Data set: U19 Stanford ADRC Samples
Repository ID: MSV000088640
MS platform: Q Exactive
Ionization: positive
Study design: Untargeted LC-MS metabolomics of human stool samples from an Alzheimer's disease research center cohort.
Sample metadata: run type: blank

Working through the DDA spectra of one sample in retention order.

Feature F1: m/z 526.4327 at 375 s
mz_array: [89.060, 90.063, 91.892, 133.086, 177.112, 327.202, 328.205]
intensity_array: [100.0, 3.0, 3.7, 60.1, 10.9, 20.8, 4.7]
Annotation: C27H60NO8+; most likely C27H56O8 as [M+NH4]+. No structure assigned. Likely class: Organooxygen compounds.
Ranked candidates for C27H56O8 [M+NH4]+: CCCCCCCCCCCCCOCCOCCOCCOCCOCCOCCOCCO (0.19); CCCCCCCCCCCC(C)OCCOCCOCCOCCOCCOCCOCCO (in silico) (0.10); other (0.71)
Annotated peaks: 327.202 C14H31O8+

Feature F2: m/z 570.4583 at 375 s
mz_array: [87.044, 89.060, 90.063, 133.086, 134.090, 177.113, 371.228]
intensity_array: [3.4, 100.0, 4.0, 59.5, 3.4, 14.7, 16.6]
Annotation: C29H64NO9+; most likely C29H60O9 as [M+NH4]+. No structure assigned. Likely class: Organooxygen compounds.
Ranked candidates for C29H60O9 [M+NH4]+: CCCCCCCCCCCC(C)OCCOCCOCCOCCOCCOCCOCCOCCO (0.26); CCCCCCCCCCCCCOCCOCCOCCOCCOCCOCCOCCOCCO (0.14); CCCCCCCCCCC(CC)OCCOCCOCCOCCOCCOCCOCCOCCO (in silico) (0.04); CCCCCCC(CCCCCC)OCCOCCOCCOCCOCCOCCOCCOCCO (in silico) (0.03); other (0.53)
Annotated peaks: 89.060 C4H9O2+; 133.086 C6H13O3+; 177.113 C8H17O4+; 371.228 C16H35O9+

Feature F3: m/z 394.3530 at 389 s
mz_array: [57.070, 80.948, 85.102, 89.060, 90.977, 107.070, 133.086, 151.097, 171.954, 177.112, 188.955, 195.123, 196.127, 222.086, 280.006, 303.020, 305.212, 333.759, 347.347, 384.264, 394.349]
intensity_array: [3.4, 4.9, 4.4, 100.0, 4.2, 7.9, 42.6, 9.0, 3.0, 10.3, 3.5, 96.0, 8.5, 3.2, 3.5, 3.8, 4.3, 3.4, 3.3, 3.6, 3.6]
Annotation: C21H48NO5+; most likely C21H44O5 as [M+NH4]+. No structure assigned. Likely class: Organooxygen compounds.
Ranked candidates for C21H44O5 [M+NH4]+: 2-[2-[2-(2-tridecoxyethoxy)ethoxy]ethoxy]ethanol, CCCCCCCCCCCCCOCCOCCOCCOCCO (0.13); 2-[2-[2-(2-tridecan-7-yloxyethoxy)ethoxy]ethoxy]ethanol, CCCCCCC(CCCCCC)OCCOCCOCCOCCO (0.06); CCCCCCCCCCCC(C)OCCOCCOCCOCCO (in silico) (0.04); other (0.77)
Annotated peaks: 85.102 C6H13+; 107.070 C4H11O3+; 151.097 C6H15O4+; 195.123 C8H19O5+; 394.349 precursor

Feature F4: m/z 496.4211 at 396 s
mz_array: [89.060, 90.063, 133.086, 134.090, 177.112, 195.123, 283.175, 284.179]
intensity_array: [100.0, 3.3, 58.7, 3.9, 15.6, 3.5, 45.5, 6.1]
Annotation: C26H58NO7+; most likely C26H54O7 as [M+NH4]+. No structure assigned.
Ranked candidates for C26H54O7 [M+NH4]+: 3,6,9,12,15,18-Hexaoxadotriacontan-1-ol, CCCCCCCCCCCCCCOCCOCCOCCOCCOCCOCCO (0.30); CCCCCCCCCCCCC(C)OCCOCCOCCOCCOCCOCCO (in silico) (0.07); other (0.63)
Annotated peaks: 283.175 C12H27O7+

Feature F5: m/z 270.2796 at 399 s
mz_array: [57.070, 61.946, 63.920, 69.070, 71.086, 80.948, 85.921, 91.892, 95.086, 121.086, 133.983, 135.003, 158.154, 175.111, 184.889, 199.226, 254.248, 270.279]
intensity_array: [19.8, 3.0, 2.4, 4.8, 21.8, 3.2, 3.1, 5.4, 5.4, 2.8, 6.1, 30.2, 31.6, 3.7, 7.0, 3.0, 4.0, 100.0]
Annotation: C17H36NO+; most likely C17H35NO as [M+H]+. No structure assigned.
Ranked candidates for C17H35NO [M+H]+: N-octylnonanamide, CCCCCCCCNC(=O)CCCCCCCC (0.14); N,N-bis(2-ethylhexyl)formamide, CCCCC(CC)CN(C=O)CC(CC)CCCC (0.12); N,N-dioctylformamide, CCCCCCCCN(C=O)CCCCCCCC (0.04); 7-methyl-N-octyloctanamide, CCCCCCCCNC(=O)CCCCCC(C)C (0.04); other (0.66)
Annotated peaks: 57.070 C4H9+; 69.070 C5H9+; 71.086 C5H11+; 95.086 C7H11+; 158.154 C9H20NO+; 254.248 C16H32NO+; 270.279 precursor

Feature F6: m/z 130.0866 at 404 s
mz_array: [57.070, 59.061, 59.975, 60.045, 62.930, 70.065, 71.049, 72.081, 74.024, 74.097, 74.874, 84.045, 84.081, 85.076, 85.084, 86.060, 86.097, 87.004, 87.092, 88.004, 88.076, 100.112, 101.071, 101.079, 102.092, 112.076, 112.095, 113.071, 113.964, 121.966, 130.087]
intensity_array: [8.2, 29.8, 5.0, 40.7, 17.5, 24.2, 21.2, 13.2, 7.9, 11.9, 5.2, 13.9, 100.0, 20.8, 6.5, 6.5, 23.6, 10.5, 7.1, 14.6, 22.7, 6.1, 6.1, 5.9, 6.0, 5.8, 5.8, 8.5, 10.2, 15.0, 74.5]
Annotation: C6H12NO2+; most likely C6H11NO2 as [M+H]+. No structure assigned.
Annotated peaks: 57.070 C4H9+; 60.045 C2H6NO+; 70.065 C4H8N+; 71.049 C4H7O+; 72.081 C4H10N+; 74.024 C2H4NO2+; 74.097 C4H12N+; 84.045 C4H6NO+; 84.081 C5H10N+; 86.060 C4H8NO+; 86.097 C5H12N+; 88.076 C4H10NO+; 102.092 C5H12NO+; 112.076 C6H10NO+; 130.087 precursor

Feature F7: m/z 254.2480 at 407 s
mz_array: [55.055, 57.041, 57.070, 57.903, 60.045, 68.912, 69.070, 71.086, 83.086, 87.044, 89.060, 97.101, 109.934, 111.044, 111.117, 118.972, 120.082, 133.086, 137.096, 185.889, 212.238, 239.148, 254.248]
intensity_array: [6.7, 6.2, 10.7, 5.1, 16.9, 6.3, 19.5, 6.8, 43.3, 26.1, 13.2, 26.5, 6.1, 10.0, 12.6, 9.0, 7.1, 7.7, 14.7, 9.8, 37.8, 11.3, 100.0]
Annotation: Ion formula C16H32NO+; adduct and structure open.
Ranked candidates: N-[(Z)-tetradec-9-enyl]acetamide, CCCCC=CCCCCCCCCNC(C)=O as [M+H]+ (0.17); N-(3-hydroxytetradecan-2-yl)acetamide, CCCCCCCCCCCC(O)C(C)NC(C)=O as [M+H-H2O]+ (0.11); other (0.72)
Annotated peaks: 55.055 C4H7+; 57.070 C4H9+; 60.045 C2H6NO+; 69.070 C5H9+; 71.086 C5H11+; 83.086 C6H11+; 97.101 C7H13+; 111.117 C8H15+; 137.096 C9H13O+; 212.238 C14H30N+; 254.248 precursor

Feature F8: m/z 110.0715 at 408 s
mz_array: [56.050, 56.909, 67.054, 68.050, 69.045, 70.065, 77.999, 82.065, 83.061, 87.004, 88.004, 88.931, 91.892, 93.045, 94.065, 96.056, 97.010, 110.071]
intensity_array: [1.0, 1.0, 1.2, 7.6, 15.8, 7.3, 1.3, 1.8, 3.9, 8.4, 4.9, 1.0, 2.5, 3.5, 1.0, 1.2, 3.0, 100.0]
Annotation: Ion formula C5H8N3+; adduct and structure open.
Annotated peaks: 56.050 C3H6N+; 68.050 C4H6N+; 69.045 C3H5N2+; 70.065 C4H8N+; 83.061 C4H7N2+; 93.045 C5H5N2+; 96.056 C4H6N3+; 110.071 precursor
